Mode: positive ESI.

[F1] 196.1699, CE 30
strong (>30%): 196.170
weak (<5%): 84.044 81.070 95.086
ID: Composition C12H22NO+; not identified further. Estimated probability 1.00. It comes off at 6.8 min.
Peaks: 81.070 C6H9+; 84.044 C4H6NO+; 95.086 C7H11+; 196.170 precursor

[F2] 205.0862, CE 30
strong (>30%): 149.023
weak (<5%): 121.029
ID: Composition C12H13O3+; not identified further. May be an in-source fragment. Estimated probability 1.00. It comes off at 6.8 min.
Peaks: 149.023 C8H5O3+

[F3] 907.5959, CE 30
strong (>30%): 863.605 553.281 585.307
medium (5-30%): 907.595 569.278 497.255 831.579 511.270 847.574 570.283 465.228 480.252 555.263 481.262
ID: Not annotated. It comes off at 6.8 min.

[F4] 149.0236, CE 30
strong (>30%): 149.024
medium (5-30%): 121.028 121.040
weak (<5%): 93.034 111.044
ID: Composition C8H5O3+; not identified further. Estimated probability 1.00. It comes off at 6.8 min.
Peaks: 93.034 C6H5O+; 121.028 C7H5O2+; 149.024 precursor

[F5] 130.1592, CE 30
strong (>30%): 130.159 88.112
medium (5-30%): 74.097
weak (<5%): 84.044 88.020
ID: Composition C8H20N+; not identified further. Estimated probability 1.00. It comes off at 6.8 min.
Peaks: 74.097 C4H12N+; 88.112 C5H14N+; 130.159 precursor

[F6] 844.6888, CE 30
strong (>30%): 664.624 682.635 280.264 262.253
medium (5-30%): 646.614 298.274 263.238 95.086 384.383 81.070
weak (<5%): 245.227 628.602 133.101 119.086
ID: Likely formula C48H93NO10 ([M+H]+, ion C48H94NO10+). Class: Sphingolipids. Estimated probability 0.98. It comes off at 6.8 min.
Peaks: 81.070 C6H9+; 95.086 C7H11+; 245.227 C18H29+; 262.253 C18H32N+; 263.238 C18H31O+; 280.264 C18H34NO+; 298.274 C18H36NO2+; 384.383 C24H50NO2+; 646.614 C42H80NO3+; 664.624 C42H82NO4+; 682.635 C42H84NO5+

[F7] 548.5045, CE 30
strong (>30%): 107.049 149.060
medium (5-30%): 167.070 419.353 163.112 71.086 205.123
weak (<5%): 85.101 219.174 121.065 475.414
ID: Composition C35H66NO3+; not identified further. Class: Fatty Acyls. Estimated probability 0.99. It comes off at 6.8 min.
Peaks: 71.086 C5H11+; 107.049 C7H7O+; 149.060 C9H9O2+; 163.112 C11H15O+; 167.070 C9H11O3+; 205.123 C13H17O2+; 419.353 C27H47O3+

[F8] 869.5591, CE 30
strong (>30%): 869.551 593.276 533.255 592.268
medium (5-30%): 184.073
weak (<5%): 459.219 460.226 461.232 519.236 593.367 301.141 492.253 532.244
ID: Not annotated. It comes off at 6.8 min.

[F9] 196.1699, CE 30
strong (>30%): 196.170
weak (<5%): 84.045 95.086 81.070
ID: Composition C12H22NO+; not identified further. Estimated probability 1.00. It comes off at 6.8 min.
Peaks: 81.070 C6H9+; 84.045 C4H6NO+; 95.086 C7H11+; 196.170 precursor

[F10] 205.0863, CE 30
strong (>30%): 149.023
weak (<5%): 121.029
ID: Composition C12H13O3+; not identified further. Estimated probability 1.00. It comes off at 6.8 min.
Peaks: 149.023 C8H5O3+
Possible structures (probability): 10% Monobutyl phthalate, CCCCOC(=O)c1ccccc1C(=O)O as [M+H-H2O]+; 3% 4-acetyl-2-prop-2-enoxybenzaldehyde, C=CCOc1cc(C(C)=O)ccc1C=O as [M+H]+; 87% something else

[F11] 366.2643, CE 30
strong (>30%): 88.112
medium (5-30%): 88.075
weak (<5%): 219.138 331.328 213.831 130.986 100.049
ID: Best ion formula, uncertain: C21H36NO4+. Estimated probability 0.85. It comes off at 6.8 min.
Peaks: 88.075 C4H10NO+; 88.112 C5H14N+

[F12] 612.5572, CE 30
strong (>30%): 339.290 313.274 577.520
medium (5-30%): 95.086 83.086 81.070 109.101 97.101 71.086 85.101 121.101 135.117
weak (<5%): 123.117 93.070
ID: DG 16:0_18:1, C37H70O5, [M+NH4]+; diacylglycerol by its class-specific fragments. It comes off at 6.8 min.
Peaks: 71.086 C5H11+; 81.070 C6H9+; 83.086 C6H11+; 85.101 C6H13+; 95.086 C7H11+; 97.101 C7H13+; 109.101 C8H13+; 313.274 C19H37O3+; 339.290 C21H39O3+; 577.520 C37H69O4+

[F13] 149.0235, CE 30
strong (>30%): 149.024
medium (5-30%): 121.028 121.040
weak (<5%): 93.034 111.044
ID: Composition C8H5O3+; not identified further. Estimated probability 1.00. It comes off at 6.8 min.
Peaks: 93.034 C6H5O+; 121.028 C7H5O2+; 149.024 precursor

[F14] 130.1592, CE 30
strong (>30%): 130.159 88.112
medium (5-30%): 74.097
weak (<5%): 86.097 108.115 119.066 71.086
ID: Composition C8H20N+; not identified further. Class: Organonitrogen compounds. Estimated probability 1.00. It comes off at 6.8 min.
Peaks: 74.097 C4H12N+; 88.112 C5H14N+; 130.159 precursor

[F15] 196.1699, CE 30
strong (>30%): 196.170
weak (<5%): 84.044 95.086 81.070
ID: Composition C12H22NO+; not identified further. Estimated probability 1.00. It comes off at 6.9 min.
Peaks: 81.070 C6H9+; 84.044 C4H6NO+; 95.086 C7H11+; 196.170 precursor

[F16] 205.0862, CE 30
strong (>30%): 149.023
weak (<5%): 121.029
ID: Composition C12H13O3+; not identified further. May be an in-source fragment. Estimated probability 0.97. It comes off at 6.9 min.
Peaks: 149.023 C8H5O3+

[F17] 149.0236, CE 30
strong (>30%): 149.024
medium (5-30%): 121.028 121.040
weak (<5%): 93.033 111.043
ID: Composition C8H5O3+; not identified further. Estimated probability 1.00. It comes off at 6.9 min.
Peaks: 93.033 C6H5O+; 121.028 C7H5O2+; 149.024 precursor

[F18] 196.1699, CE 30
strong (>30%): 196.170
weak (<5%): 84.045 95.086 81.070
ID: Composition C12H22NO+; not identified further. Estimated probability 1.00. It comes off at 6.9 min.
Peaks: 81.070 C6H9+; 84.045 C4H6NO+; 95.086 C7H11+; 196.170 precursor

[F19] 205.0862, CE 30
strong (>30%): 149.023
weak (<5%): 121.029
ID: Composition C12H13O3+; not identified further. May be an in-source fragment. Estimated probability 1.00. It comes off at 6.9 min.
Peaks: 149.023 C8H5O3+

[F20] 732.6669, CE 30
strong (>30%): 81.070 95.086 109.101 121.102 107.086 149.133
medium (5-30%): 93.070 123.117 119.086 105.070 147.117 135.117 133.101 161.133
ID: Likely formula C50H82O2 ([M+NH4]+, ion C50H86NO2+). Estimated probability 0.76. It comes off at 6.9 min.
Peaks: 81.070 C6H9+; 93.070 C7H9+; 95.086 C7H11+; 105.070 C8H9+; 107.086 C8H11+; 109.101 C8H13+; 119.086 C9H11+; 133.101 C10H13+; 147.117 C11H15+; 149.133 C11H17+; 161.133 C12H17+

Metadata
Sample origin: Arabidopsis thaliana
MS platform: Thermo Q Exactive HF hybrid Orbitrap
Material: plant tissue
Method: lipidomics, CSH C18, positive mode
Project: Arabidopsis Nit1 knockout metabolomics
